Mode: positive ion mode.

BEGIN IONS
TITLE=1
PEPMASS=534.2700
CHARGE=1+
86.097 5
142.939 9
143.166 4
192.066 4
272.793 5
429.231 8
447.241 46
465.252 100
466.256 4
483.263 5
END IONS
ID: Unknown. Eluted at 4.6 min.

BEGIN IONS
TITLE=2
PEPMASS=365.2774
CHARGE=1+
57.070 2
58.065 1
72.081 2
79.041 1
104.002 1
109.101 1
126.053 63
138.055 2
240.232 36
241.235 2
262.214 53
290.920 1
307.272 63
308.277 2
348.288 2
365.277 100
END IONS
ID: Lauramidopropyl betaine, CCCCCCCCCCCC(=O)NCCC[N+](C)(C)CC(=O)[O-] or a close isomer (C19H38N2O3, [M+Na]+). Likely class: Carboxylic acids and derivatives. Confidence 0.94. Eluted at 4.8 min.
Candidates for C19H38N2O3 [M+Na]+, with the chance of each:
Lauramidopropyl betaine, CCCCCCCCCCCC(=O)NCCC[N+](C)(C)CC(=O)[O-], p=0.94
something else, p=0.06
Peak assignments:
m/z 126.053 C4H9NNaO2+
m/z 240.232 C15H30NO+
m/z 262.214 C15H29NNaO+
m/z 307.272 C17H36N2NaO+ loss of C2H2O2
m/z 365.277 precursor

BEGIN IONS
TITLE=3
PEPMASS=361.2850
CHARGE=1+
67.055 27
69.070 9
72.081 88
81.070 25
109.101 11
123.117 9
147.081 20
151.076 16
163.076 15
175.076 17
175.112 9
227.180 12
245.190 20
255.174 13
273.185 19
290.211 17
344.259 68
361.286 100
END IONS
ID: The ion is C22H37N2O2+. Confidence 0.99. Eluted at 4.5 min.
Peak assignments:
m/z 67.055 C5H7+
m/z 69.070 C5H9+
m/z 72.081 C4H10N+
m/z 81.070 C6H9+
m/z 109.101 C8H13+
m/z 123.117 C9H15+
m/z 147.081 C10H11O+
m/z 151.076 C9H11O2+
m/z 163.076 C10H11O2+
m/z 175.076 C11H11O2+
m/z 175.112 C12H15O+
m/z 227.180 C17H23+
m/z 245.190 C17H25O+
m/z 273.185 C18H25O2+ loss of C4H12N2
m/z 290.211 C18H28NO2+ loss of C4H9N
m/z 344.259 C22H34NO2+ loss of NH3
m/z 361.286 precursor

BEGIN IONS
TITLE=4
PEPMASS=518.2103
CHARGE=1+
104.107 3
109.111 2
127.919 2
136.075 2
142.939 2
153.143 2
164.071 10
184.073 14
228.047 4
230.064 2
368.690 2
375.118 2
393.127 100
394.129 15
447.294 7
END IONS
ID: Unknown. Eluted at 4.9 min.

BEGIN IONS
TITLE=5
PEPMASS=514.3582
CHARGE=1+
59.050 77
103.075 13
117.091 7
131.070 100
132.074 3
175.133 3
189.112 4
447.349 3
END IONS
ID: Ion C24H52NO10+, likely [M+NH4]+ of C24H48O10; structure open. Confidence 0.98. Eluted at 4.6 min.
Candidates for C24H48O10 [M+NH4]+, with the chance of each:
CC(O)COC(C)COC(C)COC(C)COC(C)COC(C)COC(C)COC(C)C(=O)O (in silico), p=0.16
CC(O)COC(C)COC(C)COC(C)C(=O)OC(C)COC(C)COC(C)COC(C)CO, p=0.08
CC(O)COC(C)COC(C)COC(C)COC(C)COC(C)COC(C)COCCC(=O)O, p=0.04
something else, p=0.72
Peak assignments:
m/z 59.050 C3H7O+
m/z 103.075 C5H11O2+
m/z 117.091 C6H13O2+
m/z 131.070 C6H11O3+

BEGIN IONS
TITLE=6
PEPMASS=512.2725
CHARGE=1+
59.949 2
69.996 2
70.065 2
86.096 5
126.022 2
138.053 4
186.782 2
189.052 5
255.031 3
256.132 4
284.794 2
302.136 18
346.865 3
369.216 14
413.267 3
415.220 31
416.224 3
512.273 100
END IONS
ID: Ion C26H39N3NaO6+, likely [M+Na]+ of C26H39N3O6; structure open. Likely class: Carboxylic acids and derivatives. Confidence 0.94. Eluted at 4.5 min.
Peak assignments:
m/z 70.065 C4H8N+
m/z 86.096 C5H12N+
m/z 138.053 C5H9NNaO2+
m/z 189.052 C9H10NaO3+
m/z 256.132 C14H19NNaO2+
m/z 415.220 C21H32N2NaO5+ loss of C5H7NO
m/z 512.273 precursor

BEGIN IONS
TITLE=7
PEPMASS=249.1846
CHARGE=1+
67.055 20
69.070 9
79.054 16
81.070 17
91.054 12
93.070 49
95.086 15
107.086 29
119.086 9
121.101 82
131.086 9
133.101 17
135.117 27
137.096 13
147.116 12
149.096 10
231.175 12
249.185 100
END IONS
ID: The ion is C16H25O2+. Confidence 1.00. Eluted at 4.4 min.
Peak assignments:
m/z 67.055 C5H7+
m/z 69.070 C5H9+
m/z 79.054 C6H7+
m/z 81.070 C6H9+
m/z 91.054 C7H7+
m/z 93.070 C7H9+
m/z 95.086 C7H11+
m/z 107.086 C8H11+
m/z 119.086 C9H11+
m/z 121.101 C9H13+
m/z 131.086 C10H11+
m/z 133.101 C10H13+
m/z 135.117 C10H15+
m/z 137.096 C9H13O+
m/z 147.116 C11H15+
m/z 149.096 C10H13O+
m/z 231.175 C16H23O+ loss of H2O
m/z 249.185 precursor

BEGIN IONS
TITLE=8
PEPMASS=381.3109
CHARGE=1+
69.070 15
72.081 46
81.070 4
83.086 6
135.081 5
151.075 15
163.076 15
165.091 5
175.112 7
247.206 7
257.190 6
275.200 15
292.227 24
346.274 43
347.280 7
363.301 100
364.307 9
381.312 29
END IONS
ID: Ion C22H41N2O3+, likely [M+H]+ of C22H40N2O3; structure open. Confidence 0.95. Eluted at 4.7 min.
Peak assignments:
m/z 69.070 C5H9+
m/z 72.081 C4H10N+
m/z 83.086 C6H11+
m/z 135.081 C9H11O+
m/z 151.075 C9H11O2+
m/z 163.076 C10H11O2+
m/z 165.091 C10H13O2+
m/z 175.112 C12H15O+
m/z 247.206 C17H27O+
m/z 292.227 C18H30NO2+ loss of C4H11NO
m/z 346.274 C22H36NO2+ loss of H2O + NH3
m/z 363.301 C22H39N2O2+ loss of H2O
m/z 381.312 precursor

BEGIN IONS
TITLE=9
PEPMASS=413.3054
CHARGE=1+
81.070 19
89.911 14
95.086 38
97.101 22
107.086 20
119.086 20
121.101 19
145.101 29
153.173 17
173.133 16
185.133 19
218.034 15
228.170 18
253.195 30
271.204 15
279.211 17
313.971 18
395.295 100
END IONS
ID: No annotation. Eluted at 5.1 min.

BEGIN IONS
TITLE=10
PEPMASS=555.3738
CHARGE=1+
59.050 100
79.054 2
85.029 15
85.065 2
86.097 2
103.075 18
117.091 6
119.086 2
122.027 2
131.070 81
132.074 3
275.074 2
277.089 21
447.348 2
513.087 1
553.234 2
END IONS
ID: The ion is C27H55O11+. Confidence 0.96. Eluted at 5.0 min.
Peak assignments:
m/z 59.050 C3H7O+
m/z 85.029 C4H5O2+
m/z 103.075 C5H11O2+
m/z 117.091 C6H13O2+
m/z 131.070 C6H11O3+

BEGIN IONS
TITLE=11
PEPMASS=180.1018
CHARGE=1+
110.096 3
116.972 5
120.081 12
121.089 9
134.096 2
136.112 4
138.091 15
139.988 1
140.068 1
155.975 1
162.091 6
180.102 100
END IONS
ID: The ion is C10H14NO2+. Confidence 0.99. Eluted at 5.0 min.
Peak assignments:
m/z 110.096 C7H12N+ loss of C3H2O2
m/z 120.081 C8H10N+ loss of C2H4O2
m/z 121.089 C8H11N+•
m/z 134.096 C9H12N+ loss of CH2O2
m/z 136.112 C9H14N+ loss of CO2
m/z 138.091 C8H12NO+ loss of C2H2O
m/z 162.091 C10H12NO+ loss of H2O
m/z 180.102 precursor

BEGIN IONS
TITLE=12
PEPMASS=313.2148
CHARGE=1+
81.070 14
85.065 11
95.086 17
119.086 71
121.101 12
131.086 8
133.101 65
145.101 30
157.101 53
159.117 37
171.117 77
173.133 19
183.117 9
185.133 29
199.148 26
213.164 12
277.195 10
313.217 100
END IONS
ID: Ion formula probably C21H29O2+. Confidence 0.81. Eluted at 4.4 min.
Peak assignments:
m/z 81.070 C6H9+
m/z 85.065 C5H9O+
m/z 95.086 C7H11+
m/z 119.086 C9H11+
m/z 121.101 C9H13+
m/z 131.086 C10H11+
m/z 133.101 C10H13+
m/z 145.101 C11H13+
m/z 157.101 C12H13+
m/z 159.117 C12H15+
m/z 171.117 C13H15+
m/z 173.133 C13H17+
m/z 183.117 C14H15+
m/z 185.133 C14H17+
m/z 199.148 C15H19+
m/z 213.164 C16H21+
m/z 277.195 C21H25+ loss of 2 H2O
m/z 313.217 precursor

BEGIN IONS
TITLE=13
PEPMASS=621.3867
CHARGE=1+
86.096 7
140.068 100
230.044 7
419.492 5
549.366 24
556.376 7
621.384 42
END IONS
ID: No confident match or formula. Eluted at 5.0 min.

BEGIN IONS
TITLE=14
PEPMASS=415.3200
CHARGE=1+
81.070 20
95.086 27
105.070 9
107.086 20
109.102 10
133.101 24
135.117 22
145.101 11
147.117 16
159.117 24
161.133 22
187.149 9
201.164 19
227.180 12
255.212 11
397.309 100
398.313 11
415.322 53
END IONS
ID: The ion is C27H43O3+. Likely class: Steroids and steroid derivatives. Confidence 1.00. Eluted at 5.1 min.
Peak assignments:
m/z 81.070 C6H9+
m/z 95.086 C7H11+
m/z 105.070 C8H9+
m/z 107.086 C8H11+
m/z 109.102 C8H13+
m/z 133.101 C10H13+
m/z 135.117 C10H15+
m/z 145.101 C11H13+
m/z 147.117 C11H15+
m/z 159.117 C12H15+
m/z 161.133 C12H17+
m/z 187.149 C14H19+
m/z 201.164 C15H21+
m/z 227.180 C17H23+
m/z 255.212 C19H27+
m/z 397.309 C27H41O2+ loss of H2O
m/z 415.322 precursor

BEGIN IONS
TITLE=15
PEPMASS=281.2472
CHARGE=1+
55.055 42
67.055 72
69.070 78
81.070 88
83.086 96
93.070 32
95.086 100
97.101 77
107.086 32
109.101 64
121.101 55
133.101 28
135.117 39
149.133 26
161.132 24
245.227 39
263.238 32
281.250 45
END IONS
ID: The ion is C18H33O2+. Likely class: Fatty Acyls. Confidence 1.00. Eluted at 5.1 min.
Peak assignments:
m/z 55.055 C4H7+
m/z 67.055 C5H7+
m/z 69.070 C5H9+
m/z 81.070 C6H9+
m/z 83.086 C6H11+
m/z 93.070 C7H9+
m/z 95.086 C7H11+
m/z 97.101 C7H13+
m/z 107.086 C8H11+
m/z 109.101 C8H13+
m/z 121.101 C9H13+
m/z 133.101 C10H13+
m/z 135.117 C10H15+
m/z 149.133 C11H17+
m/z 245.227 C18H29+ loss of 2 H2O
m/z 263.238 C18H31O+ loss of H2O
m/z 281.250 precursor

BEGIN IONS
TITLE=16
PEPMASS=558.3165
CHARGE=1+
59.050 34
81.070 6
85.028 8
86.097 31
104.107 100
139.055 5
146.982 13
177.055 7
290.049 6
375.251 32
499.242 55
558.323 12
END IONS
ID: Ion C26H50NNaO8P+, likely [M+Na]+ of C26H50NO8P; structure open. Likely class: Glycerophospholipids. Confidence 0.96. Eluted at 4.9 min.
Peak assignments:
m/z 59.050 C3H7O+
m/z 81.070 C6H9+
m/z 85.028 C4H5O2+
m/z 86.097 C5H12N+
m/z 104.107 C5H14NO+
m/z 139.055 C11H7+
m/z 146.982 C2H5NaO4P+
m/z 177.055 C10H9O3+
m/z 375.251 C21H36NaO4+
m/z 499.242 C23H41NaO8P+ loss of C3H9N
m/z 558.323 precursor

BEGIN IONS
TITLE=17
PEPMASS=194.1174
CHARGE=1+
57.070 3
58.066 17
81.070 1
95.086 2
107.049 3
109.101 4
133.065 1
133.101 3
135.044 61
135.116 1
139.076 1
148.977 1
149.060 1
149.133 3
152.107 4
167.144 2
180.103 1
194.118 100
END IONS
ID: The ion is C11H16NO2+. Confidence 1.00. Eluted at 4.7 min.
Candidates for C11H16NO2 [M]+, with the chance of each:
(4-carboxyphenyl)methyl-trimethylazanium, C[N+](C)(C)Cc1ccc(C(=O)O)cc1, p=0.30
something else, p=0.70
Peak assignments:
m/z 57.070 C4H9+
m/z 58.066 C3H8N+
m/z 107.049 C7H7O+ loss of C4H9NO
m/z 109.101 C8H13+ loss of C3H3NO2
m/z 133.101 C10H13+ loss of CH3NO2
m/z 135.044 C8H7O2+ loss of C3H9N
m/z 152.107 C9H14NO+ loss of C2H2O
m/z 194.118 precursor

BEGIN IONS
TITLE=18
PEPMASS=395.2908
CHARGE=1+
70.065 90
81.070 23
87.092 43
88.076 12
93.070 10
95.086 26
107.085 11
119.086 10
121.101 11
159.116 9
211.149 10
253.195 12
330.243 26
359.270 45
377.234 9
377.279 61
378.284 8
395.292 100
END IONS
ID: The ion is C22H39N2O4+. Confidence 0.97. Eluted at 4.6 min.
Peak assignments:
m/z 70.065 C4H8N+
m/z 81.070 C6H9+
m/z 87.092 C4H11N2+
m/z 88.076 C4H10NO+
m/z 93.070 C7H9+
m/z 95.086 C7H11+
m/z 107.085 C8H11+
m/z 119.086 C9H11+
m/z 121.101 C9H13+
m/z 159.116 C12H15+
m/z 211.149 C16H19+
m/z 253.195 C19H25+
m/z 330.243 C21H32NO2+ loss of CH7NO2
m/z 359.270 C22H35N2O2+ loss of 2 H2O
m/z 377.279 C22H37N2O3+ loss of H2O
m/z 395.292 precursor

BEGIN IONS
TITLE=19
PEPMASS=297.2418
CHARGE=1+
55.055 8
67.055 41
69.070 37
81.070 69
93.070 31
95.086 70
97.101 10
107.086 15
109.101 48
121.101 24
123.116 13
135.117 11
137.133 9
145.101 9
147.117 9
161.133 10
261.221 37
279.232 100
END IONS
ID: The ion is C18H33O3+. Confidence 1.00. Eluted at 4.3 min.
Peak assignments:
m/z 55.055 C4H7+
m/z 67.055 C5H7+
m/z 69.070 C5H9+
m/z 81.070 C6H9+
m/z 93.070 C7H9+
m/z 95.086 C7H11+
m/z 97.101 C7H13+
m/z 107.086 C8H11+
m/z 109.101 C8H13+
m/z 121.101 C9H13+
m/z 123.116 C9H15+
m/z 135.117 C10H15+
m/z 137.133 C10H17+
m/z 145.101 C11H13+
m/z 147.117 C11H15+
m/z 161.133 C12H17+
m/z 261.221 C18H29O+ loss of 2 H2O
m/z 279.232 C18H31O2+ loss of H2O

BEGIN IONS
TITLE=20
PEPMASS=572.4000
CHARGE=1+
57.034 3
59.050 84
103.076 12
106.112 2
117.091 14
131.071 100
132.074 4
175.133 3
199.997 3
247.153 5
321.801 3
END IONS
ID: Ion C27H58NO11+, likely [M+NH4]+ of C27H54O11; structure open. Confidence 0.99. Eluted at 4.9 min.
Candidates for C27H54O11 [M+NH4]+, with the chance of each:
CC(O)COC(C)COC(C)COC(C)COC(C)COC(C)COC(C)COC(C)COC(C)C(=O)O (in silico), p=0.10
CC(O)COC(C)COC(C)COC(C)C(=O)OC(C)COC(C)COC(C)COC(C)COC(C)CO, p=0.08
CC(O)COC(C)COC(C)COC(C)COC(C)COC(C)COC(C)COC(C)COCCC(=O)O, p=0.07
something else, p=0.75
Peak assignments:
m/z 59.050 C3H7O+
m/z 103.076 C5H11O2+
m/z 117.091 C6H13O2+
m/z 131.071 C6H11O3+

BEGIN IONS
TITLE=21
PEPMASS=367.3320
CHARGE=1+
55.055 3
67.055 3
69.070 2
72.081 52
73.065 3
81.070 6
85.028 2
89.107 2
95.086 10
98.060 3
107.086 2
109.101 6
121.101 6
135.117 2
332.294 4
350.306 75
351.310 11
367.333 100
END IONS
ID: The ion is C22H43N2O2+. Confidence 0.99. Eluted at 4.8 min.
Peak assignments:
m/z 55.055 C4H7+
m/z 67.055 C5H7+
m/z 72.081 C4H10N+
m/z 81.070 C6H9+
m/z 95.086 C7H11+
m/z 109.101 C8H13+
m/z 121.101 C9H13+
m/z 332.294 C22H38NO+ loss of H2O + NH3
m/z 350.306 C22H40NO2+ loss of NH3
m/z 367.333 precursor

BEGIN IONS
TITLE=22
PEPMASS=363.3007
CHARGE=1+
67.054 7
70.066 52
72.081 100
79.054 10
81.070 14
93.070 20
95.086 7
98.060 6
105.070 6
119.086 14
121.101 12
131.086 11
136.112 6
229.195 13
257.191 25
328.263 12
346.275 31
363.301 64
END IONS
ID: Ion formula probably C22H39N2O2+. Confidence 0.76. Eluted at 4.7 min.
Peak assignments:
m/z 67.054 C5H7+
m/z 70.066 C4H8N+
m/z 72.081 C4H10N+
m/z 79.054 C6H7+
m/z 81.070 C6H9+
m/z 93.070 C7H9+
m/z 95.086 C7H11+
m/z 98.060 C5H8NO+
m/z 105.070 C8H9+
m/z 119.086 C9H11+
m/z 121.101 C9H13+
m/z 131.086 C10H11+
m/z 136.112 C9H14N+
m/z 229.195 C17H25+
m/z 328.263 C22H34NO+ loss of H2O + NH3
m/z 346.275 C22H36NO2+ loss of NH3
m/z 363.301 precursor

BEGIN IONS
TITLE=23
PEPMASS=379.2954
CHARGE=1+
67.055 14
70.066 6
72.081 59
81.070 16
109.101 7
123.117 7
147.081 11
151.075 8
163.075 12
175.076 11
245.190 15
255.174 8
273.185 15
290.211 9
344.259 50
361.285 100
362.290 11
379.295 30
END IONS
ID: Ion C22H39N2O3+, likely [M+H]+ of C22H38N2O3; structure open. Confidence 0.89. Eluted at 4.6 min.
Peak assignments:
m/z 67.055 C5H7+
m/z 70.066 C4H8N+
m/z 72.081 C4H10N+
m/z 81.070 C6H9+
m/z 109.101 C8H13+
m/z 123.117 C9H15+
m/z 147.081 C10H11O+
m/z 151.075 C9H11O2+
m/z 163.075 C10H11O2+
m/z 175.076 C11H11O2+
m/z 245.190 C17H25O+
m/z 290.211 C18H28NO2+ loss of C4H11NO
m/z 344.259 C22H34NO2+ loss of H2O + NH3
m/z 361.285 C22H37N2O2+ loss of H2O
m/z 379.295 precursor

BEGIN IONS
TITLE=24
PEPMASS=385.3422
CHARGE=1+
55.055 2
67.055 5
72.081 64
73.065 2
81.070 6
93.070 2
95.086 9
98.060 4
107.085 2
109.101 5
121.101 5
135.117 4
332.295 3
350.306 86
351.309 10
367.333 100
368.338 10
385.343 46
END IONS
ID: Ion C22H45N2O3+, likely [M+H]+ of C22H44N2O3; structure open. Confidence 0.98. Eluted at 4.8 min.
Peak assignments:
m/z 67.055 C5H7+
m/z 72.081 C4H10N+
m/z 81.070 C6H9+
m/z 95.086 C7H11+
m/z 98.060 C5H8NO+
m/z 109.101 C8H13+
m/z 121.101 C9H13+
m/z 135.117 C10H15+
m/z 350.306 C22H40NO2+ loss of H2O + NH3
m/z 367.333 C22H43N2O2+ loss of H2O
m/z 385.343 precursor

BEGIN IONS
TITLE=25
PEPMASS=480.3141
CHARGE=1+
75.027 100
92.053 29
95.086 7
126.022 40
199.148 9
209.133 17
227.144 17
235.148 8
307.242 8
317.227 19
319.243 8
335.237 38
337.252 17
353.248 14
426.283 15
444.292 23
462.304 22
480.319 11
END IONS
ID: Ion C27H46NO4S+, likely [M+H]+ of C27H45NO4S; structure open. Likely class: Steroids and steroid derivatives. Confidence 0.92. Eluted at 4.7 min.
Candidates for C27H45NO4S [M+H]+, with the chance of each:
CSCCNC(=O)CCC(C)C1CCC2C3C(O)CC4CC(O)CCC4(C)C3CC(=O)C12C (in silico), p=0.14
something else, p=0.86
Peak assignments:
m/z 75.027 C3H7S+
m/z 92.053 C3H10NS+
m/z 95.086 C7H11+
m/z 126.022 C2H8NO3S+
m/z 199.148 C15H19+
m/z 209.133 C16H17+
m/z 227.144 C16H19O+
m/z 235.148 C18H19+
m/z 317.227 C24H29+
m/z 319.243 C24H31+
m/z 335.237 C24H31O+
m/z 337.252 C24H33O+
m/z 353.248 C24H33O2+
m/z 426.283 C27H40NOS+ loss of 3 H2O
m/z 444.292 C27H42NO2S+ loss of 2 H2O
m/z 462.304 C27H44NO3S+ loss of H2O
m/z 480.319 precursor

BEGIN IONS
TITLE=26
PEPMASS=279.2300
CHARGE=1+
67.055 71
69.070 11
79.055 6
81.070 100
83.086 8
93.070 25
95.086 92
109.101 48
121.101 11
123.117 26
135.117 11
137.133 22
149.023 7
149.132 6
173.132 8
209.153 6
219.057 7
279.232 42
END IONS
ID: The ion is C18H31O2+. Likely class: Fatty Acyls. Confidence 1.00. Eluted at 4.7 min.
Peak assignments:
m/z 67.055 C5H7+
m/z 69.070 C5H9+
m/z 79.055 C6H7+
m/z 81.070 C6H9+
m/z 83.086 C6H11+
m/z 93.070 C7H9+
m/z 95.086 C7H11+
m/z 109.101 C8H13+
m/z 121.101 C9H13+
m/z 123.117 C9H15+
m/z 135.117 C10H15+
m/z 137.133 C10H17+
m/z 149.132 C11H17+
m/z 209.153 C13H21O2+ loss of C5H10
m/z 279.232 precursor

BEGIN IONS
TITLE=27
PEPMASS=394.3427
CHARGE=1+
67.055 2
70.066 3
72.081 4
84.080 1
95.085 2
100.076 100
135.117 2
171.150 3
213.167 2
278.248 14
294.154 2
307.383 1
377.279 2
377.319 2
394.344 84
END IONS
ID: Ion C23H44N3O2+, likely [M+H]+ of C23H43N3O2; structure open. Confidence 0.97. Eluted at 4.8 min.
Candidates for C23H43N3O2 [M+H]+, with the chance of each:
CCCCCC=CCC=CCCCC(=O)NCCCCNCCCNC(C)=O (in silico), p=0.15
something else, p=0.85
Peak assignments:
m/z 100.076 C5H10NO+
m/z 278.248 C18H32NO+
m/z 394.344 precursor

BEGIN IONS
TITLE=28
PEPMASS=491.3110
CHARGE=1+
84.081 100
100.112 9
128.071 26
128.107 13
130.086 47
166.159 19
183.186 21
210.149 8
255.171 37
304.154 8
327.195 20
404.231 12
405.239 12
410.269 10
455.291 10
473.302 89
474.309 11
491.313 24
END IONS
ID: Ion formula probably C27H43N2O6+. Confidence 0.77. Eluted at 4.5 min.
Peak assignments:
m/z 84.081 C5H10N+
m/z 100.112 C6H14N+
m/z 128.071 C6H10NO2+
m/z 128.107 C7H14NO+
m/z 130.086 C6H12NO2+
m/z 166.159 C11H20N+
m/z 183.186 C11H23N2+
m/z 210.149 C12H20NO2+
m/z 255.171 C13H23N2O3+
m/z 304.154 C17H22NO4+
m/z 327.195 C21H27O3+
m/z 404.231 C22H32N2O5+•
m/z 405.239 C22H33N2O5+ loss of C5H10O
m/z 410.269 C26H36NO3+ loss of CH7NO3
m/z 455.291 C27H39N2O4+ loss of 2 H2O
m/z 473.302 C27H41N2O5+ loss of H2O
m/z 474.309 C27H42N2O5+•
m/z 491.313 precursor

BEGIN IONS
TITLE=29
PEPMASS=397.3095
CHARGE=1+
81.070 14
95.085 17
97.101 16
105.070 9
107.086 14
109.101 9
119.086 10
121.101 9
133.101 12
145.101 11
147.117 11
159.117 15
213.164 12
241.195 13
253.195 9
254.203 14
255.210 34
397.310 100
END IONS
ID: The ion is C27H41O2+. Likely class: Steroids and steroid derivatives. Confidence 1.00. Eluted at 5.1 min.
Peak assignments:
m/z 81.070 C6H9+
m/z 95.085 C7H11+
m/z 97.101 C7H13+
m/z 105.070 C8H9+
m/z 107.086 C8H11+
m/z 109.101 C8H13+
m/z 119.086 C9H11+
m/z 121.101 C9H13+
m/z 133.101 C10H13+
m/z 145.101 C11H13+
m/z 147.117 C11H15+
m/z 159.117 C12H15+
m/z 213.164 C16H21+
m/z 241.195 C18H25+
m/z 253.195 C19H25+
m/z 254.203 C19H26+•
m/z 255.210 C19H27+
m/z 397.310 precursor

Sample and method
Sample origin: Mus musculus
MS platform: Q Exactive
Study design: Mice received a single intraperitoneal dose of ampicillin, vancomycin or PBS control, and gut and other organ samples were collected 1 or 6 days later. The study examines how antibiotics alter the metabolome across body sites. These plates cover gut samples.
Extract: methanol-water (1:1)
Method: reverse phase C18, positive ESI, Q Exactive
Data set: ABX 3D Mouse Plates 1-16
